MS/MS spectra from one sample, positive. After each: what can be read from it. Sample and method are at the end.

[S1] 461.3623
strong (>30%): 153.0910 [C9H13O2+]
medium (5-30%): 69.0338 [C4H5O+] 69.0702 [C5H9+] 81.0700 [C6H9+] 93.0700 [C7H9+] 95.0855 [C7H11+] 107.0855 [C8H11+] 109.0649 [C7H9O+] 109.1011 [C8H13+] 135.1167 179.1065 [C11H15O2+] 415.3573 [C28H47O2+ (CH2O2 lost)] 443.3527 [C29H47O3+ (H2O lost)]
weak (<5%): 71.0494 [C4H7O+] 121.1010 275.2732 [C20H35+]
Composition C29H49O4+; not identified further. It comes off at 7.7 min.

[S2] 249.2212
strong (>30%): 67.0546 [C5H7+] 69.0702 [C5H9+] 81.0337 [C5H5O+] 81.0701 [C6H9+] 95.0492 [C6H7O+] 151.1118 [C10H15O+ (C7H14 lost)] 249.2214 [C17H29O+ precursor]
medium (5-30%): 55.0547 [C4H7+] 57.0703 [C4H9+] 79.0544 [C6H7+] 83.0493 [C5H7O+] 83.0857 [C6H11+] 91.0543 [C7H7+] 93.0699 [C7H9+] 95.0855 [C7H11+] 97.1012 [C7H13+] 105.0699 [C8H9+] 107.0855 [C8H11+] 109.0648 [C7H9O+] 109.1012 [C8H13+] 119.0856 [C9H11+] 121.1012 123.1168 133.1011 135.1167 147.1168 149.1325 [C11H17+] 161.1326 165.1274 [C11H17O+ (C6H12 lost)] 179.1430 [C12H19O+ (C5H10 lost)] 231.2104 [C17H27+ (H2O lost)]
weak (<5%): 53.0391 [C4H5+] 123.0803 [C8H11O+] 137.1321 [C10H17+] 153.1274 [C10H17O+ (C7H12 lost)] 175.1480 [C13H19+ (C4H10O lost)]
Composition C17H29O+; not identified further. It comes off at 7.6 min.

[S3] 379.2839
strong (>30%): 137.0597 [C8H9O2+] 347.2581 [C22H35O3+ (CH4O lost)] 351.2894 [C22H39O3+ (CO lost)] 379.2848 [C23H39O4+ precursor]
medium (5-30%): 57.0695 [C4H9+] 67.0536 [C5H7+] 69.0692 [C5H9+] 81.0690 [C6H9+] 83.0846 [C6H11+] 85.0638 93.0687 95.0843 97.0636 107.0842 109.0635 109.0999 111.0427 119.0856 [C9H11+] 121.1011 123.0803 [C8H11O+] 123.1168 133.1011 135.0803 [C9H11O+] 135.1167 147.1167 149.1325 [C11H17+] 151.1116 [C10H15O+] 153.1270 [C10H17O+] 161.0962 [C11H13O+] 165.1273 [C11H17O+] 177.1273 [C12H17O+] 207.1377 [C13H19O2+] 263.2006 [C17H27O2+] 319.2629 [C21H35O2+ (C2H4O2 lost)] 329.2477 [C22H33O2+ (CH6O2 lost)] 361.2735 [C23H37O3+ (H2O lost)]
Composition C23H39O4+; not identified further. It comes off at 7.5 min.

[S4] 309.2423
strong (>30%): 67.0546 [C5H7+] 69.0702 [C5H9+] 81.0700 [C6H9+] 93.0699 [C7H9+] 95.0855 [C7H11+] 107.0855 [C8H11+] 109.1011 [C8H13+] 121.1012 133.1011 151.1118 [C10H15O+] 277.2162 [C18H29O2+ (CH4O lost)]
medium (5-30%): 55.0548 [C4H7+] 71.0859 [C5H11+] 79.0544 [C6H7+] 81.0337 [C5H5O+] 83.0492 [C5H7O+] 83.0857 [C6H11+] 91.0542 [C7H7+] 95.0491 [C6H7O+] 97.1011 [C7H13+] 99.0804 [C6H11O+] 105.0699 [C8H9+] 111.0803 [C7H11O+] 119.0854 [C9H11+] 123.1167 125.0961 [C8H13O+] 135.1167 147.1168 149.1325 [C11H17+] 161.1324 165.1273 [C11H17O+] 175.1482 [C13H19+] 179.1429 [C12H19O+] 231.2110 259.2053 [C18H27O+ (CH6O2 lost)] 309.2417 [C19H33O3+ precursor]
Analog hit: FA 18:3;O | [M+H]+ | delta +14.0157 | +CH2. That gives C19H32O3 ([M+H]+). Suggests one more CH2 (methylated form or homolog). It comes off at 7.7 min.

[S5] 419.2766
strong (>30%): 237.1461 [C12H22NaO3+] 401.2665 [C23H38NaO4+ (H2O lost)] 419.2758 [C23H40NaO5+ precursor]
medium (5-30%): 95.0856 [C7H11+] 109.1011 [C8H13+] 121.1010 333.2028 [C18H30NaO4+ (C5H10O lost)] 387.2512 [C22H36NaO4+ (CH4O lost)]
weak (<5%): 81.0700 [C6H9+] 83.0856 [C6H11+] 107.0854 [C8H11+] 133.1008 149.1324 [C11H17+] 159.1164 171.1166 [C13H15+] 173.1323 [C13H17+] 199.1481 [C15H19+] 201.1633 [C15H21+]
Ion C23H40NaO5+, likely [M+Na]+ of C23H40O5; structure open. It comes off at 7.6 min.
Structure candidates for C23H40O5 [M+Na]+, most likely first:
CCCCC(O)C(C)(C)C=CC1C(O)CC(=O)C1CCCCCCC(=O)OC, p=6%
CCC=C(C)CC(C)C(=O)C(C)C1(O)OC(C(C)C(=O)CC)C(C)C(O)C1C, p=3%
CCCCC(C)(O)CC=CC1CCC(=O)C1CCCCCCC(=O)C(O)OC, p=3%
none of these, p=88%

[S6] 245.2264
strong (>30%): 121.1011 161.1324 245.2263 [C18H29+ precursor]
medium (5-30%): 55.0547 [C4H7+] 67.0546 [C5H7+] 69.0702 [C5H9+] 79.0544 [C6H7+] 81.0701 [C6H9+] 83.0856 [C6H11+] 91.0543 [C7H7+] 93.0699 [C7H9+] 95.0855 [C7H11+] 97.1012 [C7H13+] 105.0698 [C8H9+] 107.0854 [C8H11+] 109.1013 [C8H13+] 119.0855 [C9H11+] 123.1168 125.0960 133.1012 135.1167 147.1167 149.1324 [C11H17+ (C7H12 lost)] 163.1480 [C12H19+ (C6H10 lost)] 175.1480 [C13H19+ (C5H10 lost)] 189.1123 189.1639 [C14H21+ (C4H8 lost)] 227.1788
weak (<5%): 57.0703 [C4H9+] 131.0858 137.1324 [C10H17+] 145.1011 175.1122 185.1325 203.1791 [C15H23+ (C3H6 lost)] 217.1951 [C16H25+ (C2H4 lost)]
Composition C18H29+; not identified further. It comes off at 7.4 min.

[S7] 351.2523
strong (>30%): 93.0698 [C7H9+] 95.0856 [C7H11+] 177.1255 235.1313 245.1903 [C17H25O+] 273.1847 [C18H25O2+ (C3H10O2 lost)] 291.1956 [C18H27O3+ (C3H8O lost)] 305.2109 [C19H29O3+ (C2H6O lost)] 319.2268 [C20H31O3+ (CH4O lost)] 333.2432 [C21H33O3+ (H2O lost)] 351.2527 [C21H35O4+ precursor]
medium (5-30%): 55.0548 [C4H7+] 67.0546 [C5H7+] 69.0701 [C5H9+] 81.0701 [C6H9+] 83.0856 [C6H11+] 96.0182 99.0807 [C6H11O+] 105.0700 [C8H9+] 119.0856 [C9H11+] 133.1012 139.0755 [C8H11O2+] 151.1115 [C10H15O+] 161.0959 [C11H13O+] 171.1170 [C13H15+] 175.1118 [C12H15O+] 193.1222 [C12H17O2+] 221.1171 [C13H17O3+] 221.1529 [C14H21O2+] 227.1796 235.1686 [C15H23O2+] 249.1463 263.2003 [C17H27O2+ (C4H8O2 lost)] 287.2011 [C19H27O2+ (C2H8O2 lost)] 301.2158 [C20H29O2+ (CH6O2 lost)] 323.2574 [C20H35O3+ (CO lost)]
Composition C21H35O4+; not identified further. It comes off at 7.7 min.

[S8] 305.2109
strong (>30%): 81.0701 [C6H9+] 83.0856 [C6H11+] 95.0855 [C7H11+] 105.0699 [C8H9+] 121.0648 [C8H9O+] 133.1012 161.0962 [C11H13O+] 273.1850 [C18H25O2+ (CH4O lost)] 305.2112 [C19H29O3+ precursor]
medium (5-30%): 55.0548 [C4H7+] 67.0546 [C5H7+] 69.0338 [C4H5O+] 69.0702 [C5H9+] 79.0544 [C6H7+] 91.0543 [C7H7+] 93.0699 [C7H9+] 95.0491 [C6H7O+] 107.0492 [C7H7O+] 107.0856 [C8H11+] 111.0805 [C7H11O+] 117.0698 [C9H9+] 119.0856 [C9H11+] 129.0698 [C10H9+] 131.0855 133.0648 [C9H9O+] 135.0803 [C9H11O+] 143.0856 [C11H11+] 149.0962 [C10H13O+] 159.1169 171.1167 [C13H15+] 175.1117 [C12H15O+] 177.1276 [C12H17O+] 189.1275 [C13H17O+] 221.1535 [C14H21O2+ (C5H8O lost)] 227.1794 [C17H23+ (C2H6O3 lost)] 249.1483 [C15H21O3+ (C4H8 lost)]
Composition C19H29O3+; not identified further. It comes off at 7.5 min.
Structure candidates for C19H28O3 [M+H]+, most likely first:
CCC=CC=C1C(=O)C=CC1CCCCCCCC(=O)OC, p=19%
none of these, p=81%

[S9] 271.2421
strong (>30%): 271.2419 [C20H31+ precursor]
medium (5-30%): 81.0700 [C6H9+] 93.0699 [C7H9+] 95.0855 [C7H11+] 105.0698 [C8H9+] 107.0855 [C8H11+] 109.1012 [C8H13+] 119.0855 [C9H11+] 121.1012 123.1168 133.1011 135.1168 145.1011 147.1168 149.1325 [C11H17+] 159.1168 161.1325 163.1482 [C12H19+] 173.1323 [C13H17+ (C7H14 lost)] 175.1481 [C13H19+ (C7H12 lost)] 177.1637 [C13H21+ (C7H10 lost)] 187.1481 [C14H19+ (C6H12 lost)] 201.1637 [C15H21+ (C5H10 lost)] 215.1794 [C16H23+ (C4H8 lost)] 253.1949
weak (<5%): 55.0549 [C4H7+] 67.0546 [C5H7+] 69.0702 [C5H9+] 83.0856 [C6H11+] 97.1013 [C7H13+] 131.0854 137.1323 [C10H17+] 189.1639 [C14H21+ (C6H10 lost)] 211.1475 229.1952 [C17H25+ (C3H6 lost)] 243.2107 [C18H27+ (C2H4 lost)]
Composition C20H31+; not identified further. It comes off at 7.6 min.

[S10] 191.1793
strong (>30%): 95.0855 [C7H11+ (C7H12 lost)] 107.0855 [C8H11+ (C6H12 lost)] 121.1012 135.1167 191.1794 [C14H23+ precursor]
medium (5-30%): 69.0702 [C5H9+] 81.0701 [C6H9+] 83.0857 [C6H11+] 93.0699 [C7H9+ (C7H14 lost)] 97.1013 [C7H13+ (C7H10 lost)] 109.1012 [C8H13+ (C6H10 lost)] 149.1325 [C11H17+ (C3H6 lost)]
weak (<5%): 55.0547 [C4H7+] 57.0704 [C4H9+] 67.0546 [C5H7+] 79.0545 [C6H7+] 91.0542 [C7H7+] 105.0700 [C8H9+ (C6H14 lost)] 123.1168 131.0856 133.1011 145.1012 163.1483 [C12H19+ (C2H4 lost)] 173.0959 173.1324
Composition C14H23+; not identified further. It comes off at 7.5 min.

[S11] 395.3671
strong (>30%): 81.0701 [C6H9+] 95.0856 [C7H11+] 133.1012 145.1012 147.1168 159.1169 395.3678 [C29H47+ precursor]
medium (5-30%): 57.0704 [C4H9+] 67.0546 [C5H7+] 69.0702 [C5H9+] 71.0858 [C5H11+] 83.0857 [C6H11+] 85.1013 [C6H13+] 91.0543 [C7H7+] 93.0699 [C7H9+] 97.1013 [C7H13+] 105.0699 [C8H9+] 107.0855 [C8H11+] 109.1012 [C8H13+] 111.1169 [C8H15+] 117.0698 [C9H9+] 119.0855 [C9H11+] 121.1011 123.1168 131.0855 135.1167 149.1327 [C11H17+] 157.1013 [C12H13+] 161.1325 173.1325 [C13H17+] 185.1325 [C14H17+] 187.1481 [C14H19+] 199.1482 [C15H19+] 213.1640 [C16H21+] 241.1946 [C18H25+] 255.2104 [C19H27+]
Composition C29H47+; not identified further. It comes off at 7.6 min.

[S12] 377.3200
strong (>30%): 157.1012 [C12H13+] 377.3195 [C28H41+ precursor]
medium (5-30%): 57.0704 [C4H9+] 69.0702 [C5H9+] 81.0700 [C6H9+] 83.0857 [C6H11+] 86.0600 95.0855 [C7H11+] 97.1012 [C7H13+] 107.0856 [C8H11+] 109.1011 [C8H13+] 123.1165 145.1015 159.1167 171.1167 [C13H15+] 183.1170 [C14H15+] 197.1325 [C15H17+] 211.1480 [C16H19+] 225.1638 [C17H21+] 331.2249 345.2037
weak (<5%): 55.0547 [C4H7+] 93.0700 [C7H9+] 119.0854 [C9H11+] 121.1011 135.1168 149.1324 [C11H17+] 155.0853 [C12H11+] 163.1480 [C12H19+] 185.1320 [C14H17+] 199.1478 [C15H19+] 213.1636 [C16H21+] 251.1795 [C19H23+] 253.1955 [C19H25+] 293.2261 [C22H29+ (C6H12 lost)] 359.2207
Composition C28H41+; not identified further. It comes off at 7.3 min.
Structure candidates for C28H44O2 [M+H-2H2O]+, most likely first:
CC1=C(C=CC2=CCCC3(C)C2CCC3C(C)C=CC(C)C(C)C)CC(O)CC1O, p=6%
CC(C)C(C)C=CC(C)C1CCC2C3=C(CCC21C)C1(C)CCC(O)CC1(O)C=C3 (in silico), p=5%
none of these, p=89%

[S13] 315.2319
strong (>30%): 69.0702 [C5H9+] 83.0857 [C6H11+] 93.0699 [C7H9+] 107.0855 [C8H11+] 149.1325 [C11H17+]
medium (5-30%): 55.0547 [C4H7+] 57.0704 [C4H9+] 67.0546 [C5H7+] 71.0859 [C5H11+] 79.0545 [C6H7+] 81.0700 [C6H9+] 95.0856 [C7H11+] 97.1012 [C7H13+] 105.0699 [C8H9+] 109.1012 [C8H13+] 119.0856 [C9H11+] 121.1012 123.1167 125.1325 [C9H17+] 131.0855 133.1012 135.1168 143.0856 [C11H11+] 145.1012 147.1168 157.1010 [C12H13+] 159.1170 161.1324 163.1482 [C12H19+] 173.0962 [C12H13O+] 185.1324 [C14H17+] 191.1066 [C12H15O2+] 199.1480 [C15H19+] 219.2106 [C16H27+ (C5H4O2 lost)] 245.1536 [C16H21O2+ (C5H10 lost)] 315.2317 [C21H31O2+ precursor]
Composition C21H31O2+; not identified further. It comes off at 7.5 min.

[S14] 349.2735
strong (>30%): 57.0704 [C4H9+] 67.0546 [C5H7+] 69.0702 [C5H9+] 71.0858 [C5H11+] 81.0337 [C5H5O+] 81.0700 [C6H9+] 85.1013 [C6H13+] 91.0543 [C7H7+] 93.0699 [C7H9+] 95.0855 [C7H11+] 109.1012 [C8H13+] 121.0648 [C8H9O+] 249.2213 [C17H29O+] 263.2370 [C18H31O+ (C4H6O2 lost)]
medium (5-30%): 55.0548 [C4H7+] 79.0544 [C6H7+] 83.0857 [C6H11+] 95.0491 [C6H7O+] 97.1012 [C7H13+] 105.0699 [C8H9+] 107.0492 [C7H7O+] 107.0855 [C8H11+] 111.1168 [C8H15+] 117.0699 [C9H9+] 119.0855 [C9H11+] 121.1012 123.0804 [C8H11O+] 123.1168 133.1011 137.0959 [C9H13O+] 137.1326 [C10H17+] 179.1431 [C12H19O+] 211.2056 [C14H27O+] 231.2105 [C17H27+] 331.2633 [C22H35O2+ (H2O lost)] 349.2745 [C22H37O3+ precursor]
Composition C22H37O3+; not identified further. It comes off at 7.5 min.

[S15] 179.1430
strong (>30%): 67.0546 [C5H7+] 79.0544 [C6H7+] 81.0700 [C6H9+ (C6H10O lost)] 91.0542 [C7H7+ (C5H12O lost)] 93.0699 [C7H9+ (C5H10O lost)] 95.0855 [C7H11+ (C5H8O lost)] 97.0648 [C6H9O+ (C6H10 lost)] 119.0855 [C9H11+ (C3H8O lost)] 179.1430 [C12H19O+ precursor]
medium (5-30%): 55.0548 [C4H7+] 69.0702 [C5H9+] 81.0337 [C5H5O+ (C7H14 lost)] 83.0493 [C5H7O+ (C7H12 lost)] 83.0856 [C6H11+ (C6H8O lost)] 95.0491 [C6H7O+ (C6H12 lost)] 105.0699 [C8H9+ (C4H10O lost)] 107.0855 [C8H11+ (C4H8O lost)] 109.0647 [C7H9O+ (C5H10 lost)] 109.1011 [C8H13+ (C4H6O lost)] 111.0804 [C7H11O+ (C5H8 lost)] 113.0960 [C7H13O+ (C5H6 lost)] 121.1011 133.1011 135.1168 161.1324
weak (<5%): 55.0184 [C3H3O+] 85.0649 [C5H9O+ (C7H10 lost)] 97.1011 [C7H13+ (C5H6O lost)] 99.0805 [C6H11O+ (C6H8 lost)] 123.0804 [C8H11O+ (C4H8 lost)]
Composition C12H19O+; not identified further. It comes off at 7.5 min.

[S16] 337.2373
strong (>30%): 81.0701 [C6H9+] 83.0857 [C6H11+] 95.0855 [C7H11+] 221.1535 [C14H21O2+] 305.2110 [C19H29O3+ (CH4O lost)] 337.2368 [C20H33O4+ precursor]
medium (5-30%): 55.0547 [C4H7+] 67.0546 [C5H7+] 69.0702 [C5H9+] 79.0544 [C6H7+] 91.0542 [C7H7+] 93.0699 [C7H9+] 97.0646 [C6H9O+] 97.1012 [C7H13+] 99.0803 [C6H11O+] 105.0699 [C8H9+] 107.0856 [C8H11+] 109.1013 [C8H13+] 111.0805 [C7H11O+] 119.0855 [C9H11+] 121.1013 123.1169 133.1011 135.1169 139.0749 [C8H11O2+] 147.1170 161.0961 [C11H13O+] 161.1323 175.1117 [C12H15O+] 221.1184 227.1798 [C17H23+] 245.1894 [C17H25O+ (C3H8O3 lost)] 273.1847 [C18H25O2+ (C2H8O2 lost)] 287.2004 [C19H27O2+ (CH6O2 lost)] 309.2421 [C19H33O3+ (CO lost)] 319.2270 [C20H31O3+ (H2O lost)]
Composition C20H33O4+; not identified further. It comes off at 7.4 min.

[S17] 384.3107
strong (>30%): 67.0546 [C5H7+] 95.0492 [C6H7O+] 155.0704 [C8H11O3+]
medium (5-30%): 57.0704 [C4H9+] 69.0702 [C5H9+] 71.0859 [C5H11+] 79.0545 [C6H7+] 81.0701 [C6H9+] 83.0857 [C6H11+] 85.1013 [C6H13+] 93.0698 [C7H9+] 95.0856 [C7H11+] 97.0283 [C5H5O2+] 97.1013 [C7H13+] 107.0856 [C8H11+] 109.1013 [C8H13+] 111.1167 [C8H15+] 121.0648 [C8H9O+] 121.1012 123.1172 135.1167 137.0598 [C8H9O2+] 137.1323 [C10H17+] 149.1325 [C11H17+] 211.2056 [C14H27O+] 219.2108 [C16H27+] 237.2213 [C16H29O+] 331.2626 [C22H35O2+ (2 H2O + NH3 lost)] 349.2735 [C22H37O3+ (H2O + NH3 lost)]
weak (<5%): 55.0547 [C4H7+]
Best ion formula, uncertain: C22H42NO4+. It comes off at 7.6 min.

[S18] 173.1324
strong (>30%): 131.0855 173.1325 [C13H17+ precursor]
medium (5-30%): 105.0699 [C8H9+ (C5H8 lost)] 117.0699 [C9H9+ (C4H8 lost)] 145.1011 158.1092 [C12H14+•]
weak (<5%): 81.0700 [C6H9+ (C7H8 lost)] 91.0543 [C7H7+ (C6H10 lost)] 95.0856 [C7H11+ (C6H6 lost)] 119.0854 [C9H11+ (C4H6 lost)] 158.0729
Composition C13H17+; not identified further. It comes off at 7.4 min.

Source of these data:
Source given for the study: environmental samples
Instrument: Q Exactive
Run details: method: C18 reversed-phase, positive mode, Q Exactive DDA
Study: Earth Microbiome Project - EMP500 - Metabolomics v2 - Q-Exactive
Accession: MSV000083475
